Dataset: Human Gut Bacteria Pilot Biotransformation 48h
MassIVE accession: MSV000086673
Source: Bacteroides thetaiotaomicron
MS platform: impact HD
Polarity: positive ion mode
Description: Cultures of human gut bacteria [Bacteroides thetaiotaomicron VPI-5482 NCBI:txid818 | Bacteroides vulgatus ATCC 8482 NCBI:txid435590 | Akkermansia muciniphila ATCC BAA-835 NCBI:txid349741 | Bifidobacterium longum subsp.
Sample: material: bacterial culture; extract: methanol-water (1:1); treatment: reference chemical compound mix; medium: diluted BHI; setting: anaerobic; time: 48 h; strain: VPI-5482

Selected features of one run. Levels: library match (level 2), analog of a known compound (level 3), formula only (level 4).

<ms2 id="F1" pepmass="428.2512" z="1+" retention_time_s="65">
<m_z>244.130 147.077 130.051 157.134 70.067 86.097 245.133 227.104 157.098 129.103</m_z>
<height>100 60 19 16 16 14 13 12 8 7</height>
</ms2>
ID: C19H34N5O6+; most likely C19H33N5O6 as [M+H]+. No structure assigned. Confidence 0.95.
Structure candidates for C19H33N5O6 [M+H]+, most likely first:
- CCC(C)C(NC(=O)C(C)N)C(=O)N1CCCC1C(=O)NC(CCC(N)=O)C(=O)O (in silico), p=10%
- CC(C)CC(NC(=O)C(C)N)C(=O)N1CCCC1C(=O)NC(CCC(N)=O)C(=O)O (in silico), p=7%
- other, p=83%
Peak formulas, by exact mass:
- 86.097: C5H12N+
- 129.103: C6H13N2O+
- 130.051: C5H8NO3+
- 147.077: C5H11N2O3+
- 157.098: C7H13N2O2+
- 157.134: C8H17N2O+
- 227.104: C10H15N2O4+
- 244.130: C10H18N3O4+

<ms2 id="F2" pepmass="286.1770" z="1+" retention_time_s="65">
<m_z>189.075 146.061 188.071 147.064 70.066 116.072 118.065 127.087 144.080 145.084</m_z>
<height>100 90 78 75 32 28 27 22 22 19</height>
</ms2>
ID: C13H24N3O4+; most likely C13H23N3O4 as [M+H]+. No structure assigned. Confidence 0.97.
Peak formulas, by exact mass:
- 70.066: C4H8N+
- 116.072: C5H10NO2+
- 118.065: C8H8N+
- 127.087: C6H11N2O+
- 146.061: C9H8NO+

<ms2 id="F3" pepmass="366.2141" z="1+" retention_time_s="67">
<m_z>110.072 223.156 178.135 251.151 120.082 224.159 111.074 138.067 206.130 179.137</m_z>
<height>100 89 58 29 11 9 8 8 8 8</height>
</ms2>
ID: C17H28N5O4+; most likely C17H27N5O4 as [M+H]+. No structure assigned. Class: Carboxylic acids and derivatives. Confidence 0.98.
Structure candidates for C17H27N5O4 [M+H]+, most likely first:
- CC(C)CC(NC(=O)C(N)Cc1cnc[nH]1)C(=O)N1CCCC1C(=O)O, p=44%
- CCC(C)C(NC(=O)C(N)Cc1cnc[nH]1)C(=O)N1CCCC1C(=O)O, p=16%
- other, p=40%
Peak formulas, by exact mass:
- 110.072: C5H8N3+
- 120.082: C8H10N+
- 138.067: C6H8N3O+
- 178.135: C10H16N3+
- 206.130: C11H16N3O+
- 223.156: C11H19N4O+
- 251.151: C12H19N4O2+

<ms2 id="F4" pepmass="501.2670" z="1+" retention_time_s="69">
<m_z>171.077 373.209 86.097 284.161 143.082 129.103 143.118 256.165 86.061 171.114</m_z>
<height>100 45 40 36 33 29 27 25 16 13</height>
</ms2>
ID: C21H37N6O8+; most likely C21H36N6O8 as [M+H]+. No structure assigned. Confidence 0.90.
Structure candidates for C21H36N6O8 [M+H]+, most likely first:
- CCC(C)C(NC(=O)CNC(=O)C1CC(O)CN1C(=O)C(C)NC(=O)CN)C(=O)NC(C)C(=O)O (in silico), p=11%
- other, p=89%
Peak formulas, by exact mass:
- 86.061: C4H8NO+
- 86.097: C5H12N+
- 129.103: C6H13N2O+
- 143.082: C6H11N2O2+
- 171.077: C7H11N2O3+
- 171.114: C8H15N2O2+
- 256.165: C10H20N6O2+•
- 284.161: C11H20N6O3+•
- 373.209: C16H29N4O6+

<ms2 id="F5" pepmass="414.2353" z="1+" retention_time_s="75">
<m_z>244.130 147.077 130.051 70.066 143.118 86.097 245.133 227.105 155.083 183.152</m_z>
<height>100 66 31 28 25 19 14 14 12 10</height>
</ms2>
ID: C18H32N5O6+; most likely C18H31N5O6 as [M+H]+. No structure assigned. Class: Polypeptides. Confidence 0.96.
Structure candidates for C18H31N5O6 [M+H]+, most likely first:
- CCC(C)C(NC(=O)CN)C(=O)N1CCCC1C(=O)NC(CCC(N)=O)C(=O)O (in silico), p=11%
- CC(C)CC(NC(=O)CN)C(=O)N1CCCC1C(=O)NC(CCC(N)=O)C(=O)O (in silico), p=10%
- other, p=79%
Peak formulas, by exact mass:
- 70.066: C4H8N+
- 86.097: C5H12N+
- 130.051: C5H8NO3+
- 143.118: C7H15N2O+
- 147.077: C5H11N2O3+
- 155.083: C7H11N2O2+
- 227.105: C10H15N2O4+
- 244.130: C10H18N3O4+

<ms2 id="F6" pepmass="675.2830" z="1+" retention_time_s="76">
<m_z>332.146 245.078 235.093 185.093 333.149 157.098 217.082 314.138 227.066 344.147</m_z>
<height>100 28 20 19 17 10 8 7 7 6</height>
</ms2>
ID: C27H43N6O14+; most likely C27H42N6O14 as [M+H]+. No structure assigned. Class: Polypeptides. Confidence 0.98.
Peak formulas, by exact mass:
- 157.098: C7H13N2O2+
- 185.093: C8H13N2O3+
- 217.082: C8H13N2O5+
- 235.093: C8H15N2O6+
- 245.078: C9H13N2O6+
- 344.147: C14H22N3O7+

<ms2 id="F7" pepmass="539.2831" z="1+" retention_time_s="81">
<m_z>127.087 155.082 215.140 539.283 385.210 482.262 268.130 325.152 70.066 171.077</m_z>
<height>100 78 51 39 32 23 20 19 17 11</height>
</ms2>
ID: C24H39N6O8+; most likely C24H38N6O8 as [M+H]+. No structure assigned. Confidence 0.98.
Structure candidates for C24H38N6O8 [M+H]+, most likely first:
- CC(C)C(NC(=O)C1CCCN1C(=O)CNC(=O)C1CC(O)CN1C(=O)C1CCCN1C(=O)CN)C(=O)O (in silico), p=21%
- other, p=79%
Peak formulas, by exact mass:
- 70.066: C4H8N+
- 127.087: C6H11N2O+
- 155.082: C7H11N2O2+
- 171.077: C7H11N2O3+
- 215.140: C10H19N2O3+
- 268.130: C12H18N3O4+
- 325.152: C14H21N4O5+
- 385.210: C17H29N4O6+
- 482.262: C22H36N5O7+ (loss of C2H3NO)
- 539.283: C24H39N6O8+ (precursor)

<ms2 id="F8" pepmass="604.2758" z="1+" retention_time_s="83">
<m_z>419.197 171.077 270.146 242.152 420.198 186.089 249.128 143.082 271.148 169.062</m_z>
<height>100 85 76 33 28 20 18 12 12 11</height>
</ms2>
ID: C24H42N7O9S+; most likely C24H41N7O9S as [M+H]+. No structure assigned. Confidence 0.95.
Structure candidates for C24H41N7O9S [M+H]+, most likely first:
- CSCCC(NC(=O)C(NC(=O)CNC(=O)C1CC(O)CN1C(=O)C(CCC(N)=O)NC(=O)CN)C(C)C)C(=O)O (in silico), p=19%
- other, p=81%
Peak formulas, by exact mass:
- 143.082: C6H11N2O2+
- 169.062: C7H9N2O3+
- 171.077: C7H11N2O3+
- 186.089: C7H12N3O3+
- 242.152: C11H20N3O3+
- 270.146: C12H20N3O4+

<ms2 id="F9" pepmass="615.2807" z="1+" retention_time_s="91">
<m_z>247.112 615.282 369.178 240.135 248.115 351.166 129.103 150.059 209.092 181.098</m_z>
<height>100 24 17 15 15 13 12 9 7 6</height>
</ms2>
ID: C26H43N6O9S+; most likely C26H42N6O9S as [M+H]+. No structure assigned. Class: Polypeptides. Confidence 0.93.
Structure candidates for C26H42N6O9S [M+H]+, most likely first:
- CSCCC(NC(=O)C1CCCN1C(=O)C(CCC(=O)O)NC(=O)C(CCCCN)NC(=O)C1CCC(=O)N1)C(=O)O (in silico), p=23%
- other, p=77%
Peak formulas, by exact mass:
- 129.103: C6H13N2O+
- 150.059: C5H12NO2S+
- 181.098: C9H13N2O2+
- 209.092: C10H13N2O3+
- 240.135: C11H18N3O3+
- 247.112: C10H19N2O3S+
- 351.166: C15H27O9+
- 369.178: C16H25N4O6+
- 615.282: C26H43N6O9S+ (precursor)

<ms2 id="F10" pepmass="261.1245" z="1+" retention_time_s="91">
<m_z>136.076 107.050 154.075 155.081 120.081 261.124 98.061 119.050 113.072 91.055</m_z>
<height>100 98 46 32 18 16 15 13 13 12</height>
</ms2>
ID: Formula C14H16N2O3, ion [M+H]+. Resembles cyclo(tyrosyl-prolyl) (c1(O)ccc(CC2N=C(O)C3CCCN3C2=O)cc1) but not peak for peak; possibly an isomer.
Peak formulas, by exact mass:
- 91.055: C7H7+
- 98.061: C5H8NO+
- 107.050: C7H7O+
- 113.072: C5H9N2O+
- 119.050: C8H7O+
- 136.076: C8H10NO+
- 154.075: C7H10N2O2+•
- 261.124: C14H17N2O3+ (precursor)

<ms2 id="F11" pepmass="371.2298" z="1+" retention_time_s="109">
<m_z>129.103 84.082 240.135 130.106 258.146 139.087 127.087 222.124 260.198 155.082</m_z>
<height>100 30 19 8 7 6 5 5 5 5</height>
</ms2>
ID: Composition C17H31N4O5+; not identified further. Confidence 1.00.
Structure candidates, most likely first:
- Glu-Lys-Leu, CC(C)CC(NC(=O)C(CCCCN)NC(=O)C(N)CCC(=O)O)C(=O)O as [M+H-H2O]+, p=6%
- CC(C)CC(NC(=O)C(CCCCN)NC(=O)C1CCC(=O)N1)C(=O)O as [M+H]+ (in silico), p=4%
- Glu-Lys-Ile, CCC(C)C(NC(=O)C(CCCCN)NC(=O)C(N)CCC(=O)O)C(=O)O as [M+H-H2O]+, p=4%
- other, p=86%
Peak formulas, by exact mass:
- 84.082: C5H10N+
- 127.087: C6H11N2O+
- 129.103: C6H13N2O+
- 139.087: C7H11N2O+
- 155.082: C7H11N2O2+
- 240.135: C11H18N3O3+
- 258.146: C11H20N3O4+
- 260.198: C12H26N3O3+

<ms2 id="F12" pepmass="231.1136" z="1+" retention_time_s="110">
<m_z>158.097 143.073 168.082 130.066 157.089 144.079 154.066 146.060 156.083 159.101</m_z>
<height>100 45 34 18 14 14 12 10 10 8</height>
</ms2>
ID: [M+H]+, C13H14N2O2, C1(C(=O)O)Cc2c([nH]c3ccccc23)C(C)N1, Tetrahydroharman-3-carboxylic acid [level 2]. (Alkaloids and derivatives / Harmala alkaloids).
Peak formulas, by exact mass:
- 130.066: C9H8N+ indolylmethyl (quinolinium)
- 143.073: C10H9N+•
- 146.060: C9H8NO+ (loss of C4H7NO)
- 154.066: C11H8N+ (loss of C2H7NO2)
- 157.089: C11H11N+•
- 158.097: C11H12N+ (loss of C2H3NO2)
- 168.082: C12H10N+ (loss of CH5NO2)
